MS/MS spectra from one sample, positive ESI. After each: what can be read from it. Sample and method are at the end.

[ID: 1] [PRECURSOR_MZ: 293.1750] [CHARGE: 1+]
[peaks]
  mz=81.0704 int=36 C6H9+
  mz=93.0703 int=34 C7H9+
  mz=95.0859 int=30 C7H11+
  mz=99.0444 int=25 C5H7O2+
  mz=101.0600 int=100 C5H9O2+
  mz=105.0701 int=23 C8H9+
  mz=107.0857 int=41 C8H11+
  mz=109.0650 int=29 C7H9O+
  mz=109.1014 int=34 C8H13+
  mz=114.0915 int=28
  mz=119.0857 int=28 C9H11+
  mz=123.0805 int=22 C8H11O+
  mz=125.0598 int=27 C7H9O2+
  mz=125.0962 int=26 C8H13O+
  mz=135.0803 int=24 C9H11O+
  mz=147.1166 int=24 C11H15+
  mz=149.0961 int=25 C10H13O+
  mz=209.1170 int=31 C12H17O3+
//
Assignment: Composition C17H25O4+; not identified further. (p = 1.00). Observed at 3.2 min.

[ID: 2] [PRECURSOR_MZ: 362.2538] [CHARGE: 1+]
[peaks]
  mz=76.0399 int=100 C2H6NO2+
  mz=81.0704 int=47 C6H9+
  mz=95.0859 int=69 C7H11+
  mz=107.0858 int=18 C8H11+
  mz=109.1014 int=59 C8H13+
  mz=114.0916 int=36 C6H12NO+
  mz=121.1013 int=23 C9H13+
  mz=123.1169 int=20 C9H15+
  mz=133.1011 int=17
  mz=135.1168 int=22 C10H15+
  mz=215.1793 int=34 C16H23+
  mz=233.1897 int=44 C16H25O+
  mz=251.2002 int=79 C16H27O2+
  mz=252.2036 int=18
  mz=280.2267 int=27 C17H30NO2+
  mz=308.2215 int=41 C18H30NO3+
  mz=326.2321 int=73 C18H32NO4+
  mz=327.2356 int=18
//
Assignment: C18H36NO6+; most likely C18H35NO6 as [M+H]+. No structure assigned. Likely class: Carboxylic acids and derivatives. (p = 0.98). Observed at 2.8 min.
Possible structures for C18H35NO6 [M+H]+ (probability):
- O=C(O)CNC(=O)CCCCCCCC(O)C(O)CCCCCCO (in silico), p=16%
- none of these, p=84%

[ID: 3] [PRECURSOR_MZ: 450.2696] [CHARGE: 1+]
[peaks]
  mz=83.0860 int=7 C6H11+
  mz=97.1015 int=28 C7H13+
  mz=107.0857 int=8 C8H11+
  mz=125.0961 int=46 C8H13O+
  mz=126.0995 int=5
  mz=135.0804 int=5 C9H11O+
  mz=153.0908 int=5 C9H13O2+
  mz=171.1014 int=13 C9H15O3+
  mz=189.1119 int=47 C9H17O4+
  mz=190.1153 int=6
  mz=227.1275 int=100 C12H19O4+
  mz=228.1309 int=17
  mz=245.1380 int=47 C12H21O5+
  mz=246.1413 int=8
  mz=397.2216 int=19 C21H33O7+
  mz=398.2250 int=6
  mz=415.2320 int=57 C21H35O8+
  mz=416.2354 int=16
//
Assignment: Best ion formula, uncertain: C21H40NO9+. Observed at 4.1 min.

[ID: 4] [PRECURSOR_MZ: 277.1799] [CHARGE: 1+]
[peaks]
  mz=81.0705 int=20 C6H9+
  mz=93.0703 int=29 C7H9+
  mz=95.0861 int=20 C7H11+
  mz=105.0702 int=28 C8H9+
  mz=107.0859 int=22 C8H11+
  mz=109.0651 int=17 C7H9O+
  mz=109.1015 int=23 C8H13+
  mz=119.0858 int=19 C9H11+
  mz=121.1013 int=16 C9H13+
  mz=131.0856 int=52 C10H11+
  mz=145.1012 int=43 C11H13+
  mz=147.1169 int=16 C11H15+
  mz=157.1011 int=22 C12H13+
  mz=171.1167 int=21 C13H15+
  mz=173.0961 int=36 C12H13O+
  mz=191.1065 int=100 C12H15O2+
  mz=259.1693 int=28 C17H23O2+
  mz=277.1840 int=26
//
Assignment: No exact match. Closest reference: Dihydroartemisinin, CC1CCC2C(C)C(O)OC3OC4(C)CCC1C32OO4 ([M+H-2H2O]+ 249.1485), shifted by +28.0313 (+C2H4). That gives C17H25O3+. The link is tentative. Observed at 3.5 min.

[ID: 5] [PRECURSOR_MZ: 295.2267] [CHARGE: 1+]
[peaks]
  mz=81.0705 int=69 C6H9+
  mz=83.0861 int=35 C6H11+
  mz=93.0703 int=61 C7H9+
  mz=95.0860 int=67 C7H11+
  mz=97.1016 int=34 C7H13+
  mz=99.0809 int=41 C6H11O+
  mz=105.0702 int=32 C8H9+
  mz=107.0858 int=58 C8H11+
  mz=109.1015 int=45 C8H13+
  mz=111.0806 int=32 C7H11O+
  mz=119.0857 int=37 C9H11+
  mz=121.1013 int=47 C9H13+
  mz=123.0806 int=30 C8H11O+
  mz=125.0962 int=45 C8H13O+
  mz=133.1013 int=39
  mz=135.1167 int=41 C10H15+
  mz=151.1116 int=45 C10H15O+
  mz=277.2159 int=100 C18H29O2+
//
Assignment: Tentative: FA 18:3;O (C18H30O3, [M+H]+). Compound class: fatty acid. Observed at 4.0 min.

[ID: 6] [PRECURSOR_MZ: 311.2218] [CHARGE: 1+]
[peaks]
  mz=81.0704 int=38 C6H9+
  mz=93.0703 int=38 C7H9+
  mz=95.0860 int=41 C7H11+
  mz=105.0702 int=45 C8H9+
  mz=107.0859 int=78 C8H11+
  mz=109.1014 int=45 C8H13+
  mz=123.0807 int=48 C8H11O+
  mz=125.0598 int=49 C7H9O2+
  mz=125.0962 int=100 C8H13O+
  mz=127.1117 int=56 C8H15O+
  mz=133.1011 int=46
  mz=155.1065 int=35 C9H15O2+
  mz=175.1481 int=41 C13H19+
  mz=189.1141 int=44
  mz=189.1297 int=37
  mz=193.1587 int=60 C13H21O+
  mz=211.1689 int=54 C13H23O2+
  mz=275.2045 int=40
//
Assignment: Composition C18H31O4+; not identified further. (p = 1.00). Observed at 3.3 min.

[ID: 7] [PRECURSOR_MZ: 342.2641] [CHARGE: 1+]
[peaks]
  mz=79.0548 int=1
  mz=81.0704 int=10 C6H9+
  mz=84.0813 int=6 C5H10N+
  mz=93.0702 int=1
  mz=95.0859 int=3 C7H11+
  mz=99.0445 int=1 C5H7O2+
  mz=109.0650 int=1
  mz=109.1014 int=1
  mz=114.0917 int=2 C6H12NO+
  mz=121.1012 int=1 C9H13+
  mz=123.1169 int=27 C9H15+
  mz=124.1203 int=3
  mz=125.0961 int=1
  mz=140.1433 int=16 C9H18N+
  mz=141.1467 int=2
  mz=181.0492 int=4
  mz=203.1271 int=2
  mz=342.2635 int=100 C19H36NO4+ (precursor)
//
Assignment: Composition C19H36NO4+; not identified further. Likely class: Fatty Acyls. (p = 1.00). Observed at 3.3 min.

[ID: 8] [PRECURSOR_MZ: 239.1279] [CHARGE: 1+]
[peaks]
  mz=89.0602 int=4
  mz=95.0496 int=4
  mz=105.0339 int=100 C7H5O+
  mz=106.0372 int=9
  mz=163.0753 int=89 C10H11O2+
  mz=164.0787 int=13
//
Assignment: C13H19O4+; most likely C13H18O4 as [M+H]+. No structure assigned. Likely class: Benzene and substituted derivatives. (p = 0.96). Observed at 3.7 min.

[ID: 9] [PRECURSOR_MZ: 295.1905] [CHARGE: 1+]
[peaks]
  mz=93.0703 int=45 C7H9+
  mz=95.0860 int=54 C7H11+
  mz=99.0444 int=66 C5H7O2+
  mz=105.0702 int=28 C8H9+
  mz=107.0494 int=49 C7H7O+
  mz=107.0858 int=44 C8H11+
  mz=109.0651 int=41 C7H9O+
  mz=119.0857 int=32 C9H11+
  mz=123.0806 int=37 C8H11O+
  mz=125.0598 int=34 C7H9O2+
  mz=125.0962 int=42 C8H13O+
  mz=133.0648 int=100 C9H9O+
  mz=133.1012 int=37
  mz=135.0804 int=43 C9H11O+
  mz=157.1010 int=50 C12H13+
  mz=159.1167 int=35 C12H15+
  mz=173.1324 int=30 C13H17+
  mz=209.1170 int=34 C12H17O3+
//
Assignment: C17H27O4+; most likely C17H26O4 as [M+H]+. No structure assigned. (p = 0.96). Observed at 2.8 min.

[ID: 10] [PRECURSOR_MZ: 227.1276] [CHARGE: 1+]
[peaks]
  mz=79.0548 int=11 C6H7+
  mz=81.0705 int=16 C6H9+
  mz=83.0862 int=13 C6H11+
  mz=93.0704 int=11 C7H9+
  mz=95.0860 int=11 C7H11+
  mz=97.1016 int=34 C7H13+
  mz=107.0859 int=19 C8H11+
  mz=109.1015 int=51 C8H13+
  mz=119.0859 int=8 C9H11+
  mz=121.1014 int=10 C9H13+
  mz=123.0806 int=11 C8H11O+
  mz=125.0963 int=45 C8H13O+
  mz=135.0806 int=13 C9H11O+
  mz=147.1168 int=13 C11H15+
  mz=167.0703 int=10 C9H11O3+
  mz=173.1194 int=10
  mz=189.1120 int=27 C9H17O4+
  mz=227.1275 int=100 C12H19O4+ (precursor)
//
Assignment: Composition C12H19O4+; not identified further. (p = 0.99). Observed at 3.6 min.

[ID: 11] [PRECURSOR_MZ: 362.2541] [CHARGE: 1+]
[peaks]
  mz=76.0399 int=73 C2H6NO2+
  mz=81.0704 int=35 C6H9+
  mz=95.0859 int=50 C7H11+
  mz=107.0858 int=18 C8H11+
  mz=109.1014 int=43 C8H13+
  mz=121.1013 int=22 C9H13+
  mz=135.1168 int=23 C10H15+
  mz=173.0808 int=44 C8H13O4+
  mz=215.1793 int=22 C16H23+
  mz=217.1069 int=23 C10H17O5+
  mz=233.1897 int=32 C16H25O+
  mz=243.1588 int=100 C13H23O4+
  mz=251.2002 int=80 C16H27O2+
  mz=252.2036 int=18
  mz=280.2267 int=21 C17H30NO2+
  mz=308.2216 int=33 C18H30NO3+
  mz=326.2321 int=66 C18H32NO4+
  mz=362.2535 int=37 C18H36NO6+ (precursor)
//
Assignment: C18H36NO6+; most likely C18H35NO6 as [M+H]+. No structure assigned. Likely class: Carboxylic acids and derivatives. (p = 0.96). Observed at 3.0 min.
Possible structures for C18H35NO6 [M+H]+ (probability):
- O=C(O)CNC(=O)CCCCCCCC(O)C(O)CCCCCCO (in silico), p=18%
- none of these, p=82%

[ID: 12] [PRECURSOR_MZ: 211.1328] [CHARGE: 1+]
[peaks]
  mz=79.0548 int=22 C6H7+
  mz=81.0705 int=65 C6H9+
  mz=83.0497 int=20 C5H7O+
  mz=83.0861 int=94 C6H11+
  mz=93.0703 int=76 C7H9+
  mz=95.0860 int=46 C7H11+
  mz=97.0652 int=43 C6H9O+
  mz=99.0444 int=19 C5H7O2+
  mz=107.0859 int=65 C8H11+
  mz=109.1015 int=30 C8H13+
  mz=111.0807 int=32 C7H11O+
  mz=121.1014 int=35 C9H13+
  mz=133.1012 int=21
  mz=135.1167 int=24 C10H15+
  mz=149.0597 int=29 C9H9O2+
  mz=149.1324 int=100 C11H17+
  mz=153.0909 int=20 C9H13O2+
  mz=167.1429 int=30 C11H19O+
//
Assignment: Composition C12H19O3+; not identified further. (p = 1.00). Observed at 4.0 min.

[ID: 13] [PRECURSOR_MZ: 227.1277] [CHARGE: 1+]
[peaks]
  mz=79.0548 int=10 C6H7+
  mz=81.0704 int=11 C6H9+
  mz=83.0860 int=9 C6H11+
  mz=93.0703 int=15 C7H9+
  mz=95.0859 int=19 C7H11+
  mz=97.1016 int=12 C7H13+
  mz=107.0858 int=18 C8H11+
  mz=109.1014 int=13 C8H13+
  mz=119.0856 int=7 C9H11+
  mz=121.1013 int=10 C9H13+
  mz=125.0962 int=20 C8H13O+
  mz=135.1168 int=35 C10H15+
  mz=145.1011 int=17 C11H13+
  mz=163.1116 int=51 C11H15O+
  mz=164.1150 int=7
  mz=181.1222 int=12 C11H17O2+
  mz=189.1120 int=11 C9H17O4+
  mz=227.1275 int=100 C12H19O4+ (precursor)
//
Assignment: Composition C12H19O4+; not identified further. (p = 1.00). Observed at 3.4 min.

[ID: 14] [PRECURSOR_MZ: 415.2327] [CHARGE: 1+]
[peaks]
  mz=79.0548 int=6 C6H7+
  mz=81.0704 int=7 C6H9+
  mz=83.0861 int=23 C6H11+
  mz=97.1016 int=81 C7H13+
  mz=98.1048 int=7
  mz=107.0858 int=21 C8H11+
  mz=125.0962 int=100 C8H13O+
  mz=126.0994 int=10
  mz=135.0804 int=9 C9H11O+
  mz=143.1066 int=6 C8H15O2+
  mz=153.0908 int=7 C9H13O2+
  mz=171.1014 int=15 C9H15O3+
  mz=189.1120 int=73 C9H17O4+
  mz=190.1153 int=8
  mz=227.1275 int=45 C12H19O4+
  mz=228.1309 int=7
  mz=397.2218 int=10 C21H33O7+
  mz=415.2321 int=46 C21H35O8+ (precursor)
//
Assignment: Composition C21H35O8+; not identified further. (p = 0.94). Observed at 4.0 min.

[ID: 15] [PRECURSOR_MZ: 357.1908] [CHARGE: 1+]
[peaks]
  mz=81.0704 int=5 C6H9+
  mz=83.0497 int=14 C5H7O+
  mz=83.0861 int=62 C6H11+
  mz=101.0601 int=71 C5H9O2+
  mz=101.0964 int=7 C6H13O+
  mz=111.0443 int=100 C6H7O2+
  mz=112.0476 int=7
  mz=115.0756 int=5 C6H11O2+
  mz=129.0547 int=88 C6H9O3+
  mz=130.0580 int=7
  mz=141.0909 int=11 C8H13O2+
  mz=147.0651 int=55 C6H11O4+
  mz=193.1220 int=4 C12H17O2+
  mz=211.1327 int=34 C12H19O3+
  mz=212.1363 int=5
  mz=214.1801 int=5
  mz=229.1432 int=18 C12H21O4+
  mz=254.2112 int=6
//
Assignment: Composition C18H29O7+; not identified further. (p = 0.94). Observed at 3.9 min.

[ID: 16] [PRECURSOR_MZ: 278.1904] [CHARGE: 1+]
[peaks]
  mz=76.0399 int=5
  mz=84.0813 int=8 C5H10N+
  mz=91.0547 int=34 C7H7+
  mz=92.0581 int=3
  mz=105.0702 int=29 C8H9+
  mz=106.0735 int=3
  mz=117.0701 int=27 C9H9+
  mz=129.0699 int=3 C10H9+
  mz=155.0854 int=8 C12H11+
  mz=178.0775 int=3
  mz=179.0852 int=4 C14H11+
  mz=191.0854 int=15 C15H11+
  mz=192.0892 int=3
  mz=205.1011 int=7 C16H13+
  mz=218.1088 int=6 C17H14+•
  mz=233.1323 int=43 C18H17+
  mz=234.1356 int=10
  mz=278.1899 int=100 C20H24N+ (precursor)
//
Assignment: Composition C20H24N+; not identified further. Likely class: Dibenzocycloheptenes. (p = 1.00). Observed at 3.9 min.

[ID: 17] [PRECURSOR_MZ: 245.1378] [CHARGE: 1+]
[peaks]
  mz=79.0548 int=9 C6H7+
  mz=81.0705 int=10 C6H9+
  mz=83.0861 int=22 C6H11+
  mz=93.0703 int=7 C7H9+
  mz=97.1016 int=67 C7H13+
  mz=107.0859 int=21 C8H11+
  mz=109.1015 int=7 C8H13+
  mz=115.0756 int=7 C6H11O2+
  mz=124.0871 int=11
  mz=125.0962 int=83 C8H13O+
  mz=126.0995 int=11
  mz=135.0805 int=11 C9H11O+
  mz=153.0909 int=8 C9H13O2+
  mz=171.1016 int=14 C9H15O3+
  mz=183.1743 int=23
  mz=189.1120 int=72 C9H17O4+
  mz=227.1272 int=16 C12H19O4+
  mz=245.1377 int=100 C12H21O5+ (precursor)
//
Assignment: Composition C12H21O5+; not identified further. (p = 0.99). Observed at 4.1 min.

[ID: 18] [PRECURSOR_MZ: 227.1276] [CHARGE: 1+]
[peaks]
  mz=79.0548 int=11 C6H7+
  mz=81.0705 int=20 C6H9+
  mz=83.0861 int=25 C6H11+
  mz=93.0704 int=10 C7H9+
  mz=95.0860 int=13 C7H11+
  mz=97.1016 int=37 C7H13+
  mz=107.0858 int=20 C8H11+
  mz=109.1015 int=26 C8H13+
  mz=111.0807 int=8 C7H11O+
  mz=121.1013 int=8 C9H13+
  mz=125.0962 int=48 C8H13O+
  mz=135.0806 int=8 C9H11O+
  mz=147.1168 int=12 C11H15+
  mz=163.1481 int=7
  mz=167.0703 int=8 C9H11O3+
  mz=180.1746 int=12
  mz=189.1120 int=26 C9H17O4+
  mz=227.1275 int=100 C12H19O4+ (precursor)
//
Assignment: Composition C12H19O4+; not identified further. May be an in-source fragment. (p = 0.99). Observed at 3.8 min.

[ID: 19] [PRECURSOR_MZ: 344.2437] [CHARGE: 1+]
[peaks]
  mz=76.0400 int=42 C2H6NO2+
  mz=81.0705 int=41 C6H9+
  mz=83.0861 int=18 C6H11+
  mz=93.0704 int=29 C7H9+
  mz=95.0860 int=53 C7H11+
  mz=107.0859 int=29 C8H11+
  mz=109.1015 int=44 C8H13+
  mz=115.0756 int=21 C6H11O2+
  mz=121.1014 int=23 C9H13+
  mz=125.0963 int=17 C8H13O+
  mz=133.1013 int=19
  mz=135.0805 int=20 C9H11O+
  mz=135.1169 int=22 C10H15+
  mz=145.1012 int=17 C11H13+
  mz=214.1801 int=100 C12H24NO2+
  mz=215.1818 int=23
  mz=251.2003 int=29 C16H27O2+
  mz=326.2325 int=24 C18H32NO4+
//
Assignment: Best ion formula, uncertain: C18H34NO5+. This ion alone may not settle the call. (p = 0.89). Observed at 3.9 min.

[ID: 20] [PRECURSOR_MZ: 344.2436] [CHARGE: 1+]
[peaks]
  mz=76.0399 int=91 C2H6NO2+
  mz=81.0704 int=60 C6H9+
  mz=93.0703 int=50 C7H9+
  mz=95.0859 int=74 C7H11+
  mz=107.0859 int=63 C8H11+
  mz=109.1015 int=66 C8H13+
  mz=114.0916 int=100 C6H12NO+
  mz=121.1012 int=45 C9H13+
  mz=123.1169 int=32 C9H15+
  mz=125.0963 int=55 C8H13O+
  mz=133.1013 int=31
  mz=135.1167 int=34 C10H15+
  mz=147.1168 int=36 C11H15+
  mz=149.0961 int=35 C10H13O+
  mz=181.0497 int=44 C9H9O4+
  mz=182.0529 int=58
  mz=251.2002 int=75 C16H27O2+
  mz=326.2319 int=38 C18H32NO4+
//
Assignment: C18H34NO5+; most likely C18H33NO5 as [M+H]+. No structure assigned. Likely class: Carboxylic acids and derivatives. (p = 0.88). Observed at 3.2 min.
Possible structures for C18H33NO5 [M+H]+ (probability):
- O=C(O)CNC(=O)CCCCCCCCC(=O)CCCCCCO (in silico), p=13%
- none of these, p=87%

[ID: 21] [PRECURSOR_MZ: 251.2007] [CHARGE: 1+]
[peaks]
  mz=79.0549 int=30 C6H7+
  mz=81.0704 int=100 C6H9+
  mz=93.0703 int=54 C7H9+
  mz=95.0860 int=95 C7H11+
  mz=99.0808 int=46 C6H11O+
  mz=107.0858 int=56 C8H11+
  mz=109.1014 int=60 C8H13+
  mz=119.0856 int=55 C9H11+
  mz=121.1013 int=61 C9H13+
  mz=123.1169 int=34 C9H15+
  mz=131.0856 int=27 C10H11+
  mz=133.1011 int=35
  mz=135.0804 int=28 C9H11O+
  mz=135.1169 int=49 C10H15+
  mz=149.0960 int=27 C10H13O+
  mz=161.0960 int=77
  mz=233.1895 int=27 C16H25O+
  mz=251.2007 int=66 C16H27O2+ (precursor)
//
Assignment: Composition C16H27O2+; not identified further. (p = 1.00). Observed at 4.0 min.

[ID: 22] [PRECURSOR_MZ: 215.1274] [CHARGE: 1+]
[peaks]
  mz=83.0496 int=23 C5H7O+
  mz=101.0600 int=86 C5H9O2+
  mz=102.0633 int=5
  mz=111.0443 int=100 C6H7O2+
  mz=112.0475 int=8
  mz=129.0546 int=77 C6H9O3+
  mz=130.0579 int=6
  mz=133.1012 int=4
  mz=147.0650 int=40 C6H11O4+
  mz=148.0683 int=3
  mz=151.1117 int=4 C10H15O+
  mz=154.1225 int=6
  mz=169.1221 int=3 C10H17O2+
  mz=179.1064 int=5 C11H15O2+
  mz=197.1166 int=5 C11H17O3+
  mz=215.1274 int=66 C11H19O4+ (precursor)
//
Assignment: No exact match. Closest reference: adipic acid, O=C(O)CCCCC(=O)O ([M+H]+ 147.0652), shifted by +68.0626 (+C5H8). Likely C11H18O4, observed as [M+H]+. Treat the relationship as a lead only. Observed at 2.8 min.

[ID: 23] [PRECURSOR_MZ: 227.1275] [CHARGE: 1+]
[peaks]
  mz=79.0548 int=8 C6H7+
  mz=81.0704 int=11 C6H9+
  mz=83.0861 int=36 C6H11+
  mz=93.0703 int=7 C7H9+
  mz=95.0859 int=10 C7H11+
  mz=97.1016 int=29 C7H13+
  mz=101.0601 int=18 C5H9O2+
  mz=107.0858 int=15 C8H11+
  mz=109.1015 int=21 C8H13+
  mz=111.0443 int=17 C6H7O2+
  mz=115.0756 int=26 C6H11O2+
  mz=125.0962 int=44 C8H13O+
  mz=129.0547 int=16 C6H9O3+
  mz=147.0651 int=10 C6H11O4+
  mz=171.1018 int=7 C9H15O3+
  mz=189.1120 int=26 C9H17O4+
  mz=203.0225 int=12
  mz=227.1275 int=100 C12H19O4+ (precursor)
//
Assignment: Composition C12H19O4+; not identified further. May be an in-source fragment. (p = 1.00). Observed at 4.0 min.

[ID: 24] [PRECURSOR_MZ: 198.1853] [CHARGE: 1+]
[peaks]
  mz=79.0548 int=21 C6H7+
  mz=81.0704 int=45 C6H9+
  mz=83.0861 int=76 C6H11+
  mz=93.0704 int=42 C7H9+
  mz=95.0496 int=32 C6H7O+
  mz=95.0860 int=49 C7H11+
  mz=97.0652 int=49 C6H9O+
  mz=97.1017 int=53 C7H13+
  mz=100.0761 int=43 C5H10NO+
  mz=107.0859 int=57 C8H11+
  mz=109.1016 int=22 C8H13+
  mz=111.0807 int=28 C7H11O+
  mz=121.1012 int=38 C9H13+
  mz=135.1169 int=42 C10H15+
  mz=140.0466 int=43
  mz=163.1481 int=74 C12H19+
  mz=181.1585 int=48 C12H21O+
  mz=198.1852 int=100 C12H24NO+ (precursor)
//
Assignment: Composition C12H24NO+; not identified further. (p = 1.00). Observed at 3.8 min.

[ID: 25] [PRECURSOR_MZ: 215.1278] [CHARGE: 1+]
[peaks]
  mz=81.0704 int=5 C6H9+
  mz=83.0497 int=16 C5H7O+
  mz=83.0861 int=4 C6H11+
  mz=95.0860 int=11 C7H11+
  mz=101.0601 int=59 C5H9O2+
  mz=102.0635 int=4
  mz=109.1015 int=4 C8H13+
  mz=111.0444 int=76 C6H7O2+
  mz=112.0475 int=5
  mz=129.0547 int=55 C6H9O3+
  mz=130.0583 int=3
  mz=133.1013 int=5
  mz=147.0652 int=26 C6H11O4+
  mz=156.1747 int=8
  mz=157.1011 int=7
  mz=179.1061 int=3 C11H15O2+
  mz=197.1170 int=3 C11H17O3+
  mz=215.1275 int=100 C11H19O4+ (precursor)
//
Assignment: Composition C11H19O4+; not identified further. May be an in-source fragment. (p = 1.00). Observed at 3.7 min.

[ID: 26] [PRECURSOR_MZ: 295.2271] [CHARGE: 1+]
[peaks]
  mz=79.0548 int=42 C6H7+
  mz=81.0704 int=86 C6H9+
  mz=83.0861 int=40 C6H11+
  mz=93.0703 int=64 C7H9+
  mz=95.0860 int=87 C7H11+
  mz=97.1016 int=48 C7H13+
  mz=99.0809 int=42 C6H11O+
  mz=105.0703 int=46 C8H9+
  mz=107.0858 int=63 C8H11+
  mz=109.0651 int=41 C7H9O+
  mz=109.1015 int=66 C8H13+
  mz=119.0856 int=39 C9H11+
  mz=121.1013 int=52 C9H13+
  mz=123.0807 int=39 C8H11O+
  mz=125.0963 int=54 C8H13O+
  mz=133.1011 int=39
  mz=151.1117 int=48 C10H15O+
  mz=277.2157 int=100 C18H29O2+
//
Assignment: Composition C18H31O3+; not identified further. (p = 1.00). Observed at 3.9 min.

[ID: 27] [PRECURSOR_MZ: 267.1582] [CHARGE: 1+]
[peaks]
  mz=93.0703 int=9 C7H9+
  mz=95.0860 int=10 C7H11+
  mz=97.0652 int=9 C6H9O+
  mz=99.0445 int=13 C5H7O2+
  mz=101.0601 int=13 C5H9O2+
  mz=107.0859 int=10 C8H11+
  mz=121.1013 int=12 C9H13+
  mz=123.0806 int=13 C8H11O+
  mz=125.0598 int=18 C7H9O2+
  mz=149.0961 int=15 C10H13O+
  mz=167.1066 int=14 C10H15O2+
  mz=189.1272 int=9 C13H17O+
  mz=191.1065 int=18 C12H15O2+
  mz=207.1377 int=9 C13H19O2+
  mz=209.1171 int=100 C12H17O3+
  mz=210.1205 int=15
  mz=231.1377 int=12 C15H19O2+
  mz=249.1483 int=27 C15H21O3+
//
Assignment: Composition C15H23O4+; not identified further. (p = 1.00). Observed at 2.7 min.

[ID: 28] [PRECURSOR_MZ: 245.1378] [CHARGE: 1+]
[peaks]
  mz=81.0704 int=22 C6H9+
  mz=83.0861 int=23 C6H11+
  mz=93.0704 int=13 C7H9+
  mz=95.0859 int=13 C7H11+
  mz=97.1016 int=76 C7H13+
  mz=107.0858 int=28 C8H11+
  mz=109.1014 int=17 C8H13+
  mz=125.0962 int=100 C8H13O+
  mz=128.1434 int=22
  mz=135.0803 int=15 C9H11O+
  mz=171.1015 int=16 C9H15O3+
  mz=174.1488 int=13
  mz=189.1120 int=85 C9H17O4+
  mz=198.1852 int=44
  mz=199.1886 int=14
  mz=227.1269 int=35
  mz=228.1592 int=13
  mz=245.1374 int=74 C12H21O5+ (precursor)
//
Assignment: Composition C12H21O5+; not identified further. (p = 0.99). Observed at 2.8 min.

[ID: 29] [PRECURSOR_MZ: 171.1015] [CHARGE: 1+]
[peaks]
  mz=79.0548 int=22 C6H7+
  mz=81.0704 int=18 C6H9+
  mz=83.0497 int=12 C5H7O+
  mz=83.0860 int=63 C6H11+
  mz=89.0714 int=19
  mz=93.0703 int=9 C7H9+
  mz=95.0860 int=9 C7H11+
  mz=97.1016 int=100 C7H13+
  mz=98.1049 int=10
  mz=99.0808 int=7 C6H11O+
  mz=107.0858 int=29 C8H11+
  mz=109.1014 int=11 C8H13+
  mz=111.0443 int=10 C6H7O2+
  mz=111.0807 int=8 C7H11O+
  mz=125.0961 int=36 C8H13O+
  mz=131.0854 int=8
  mz=153.0910 int=7 C9H13O2+
  mz=155.1066 int=10
//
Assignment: Composition C9H15O3+; not identified further. (p = 1.00). Observed at 2.9 min.

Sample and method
Listed for the study as a whole: Homo sapiens, environmental samples
Instrument: Orbitrap (Q-Exactive)
Study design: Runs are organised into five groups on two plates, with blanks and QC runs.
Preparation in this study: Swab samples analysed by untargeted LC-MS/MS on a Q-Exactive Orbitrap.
Material: swab
